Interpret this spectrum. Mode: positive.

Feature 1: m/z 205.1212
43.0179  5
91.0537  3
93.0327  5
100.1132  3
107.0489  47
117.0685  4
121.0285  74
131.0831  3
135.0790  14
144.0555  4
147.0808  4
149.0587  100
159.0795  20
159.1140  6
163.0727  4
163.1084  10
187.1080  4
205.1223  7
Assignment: The ion is C13H17O2+.
Peak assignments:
- 205.1223 = precursor
- 159.0795 = C11H11O+ (C2H6O lost)
- 149.0587 = C9H9O2+ (C4H8 lost)
- 135.0790 = C9H11O+ (C4H6O lost)
- 121.0285 = C7H5O2+ (C6H12 lost)
- 117.0685 = C9H9+ (C4H8O2 lost)
- 107.0489 = C7H7O+ (C6H10O lost)
- 93.0327 = C6H5O+ (C7H12O lost)
- 43.0179 = C2H3O+ (C11H14O lost)

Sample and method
Source: Homo sapiens
MS platform: 6545 Q-TOF LC/MS
Data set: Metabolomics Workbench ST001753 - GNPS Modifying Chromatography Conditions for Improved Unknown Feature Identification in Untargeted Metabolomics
Keywords: GNPS
MassIVE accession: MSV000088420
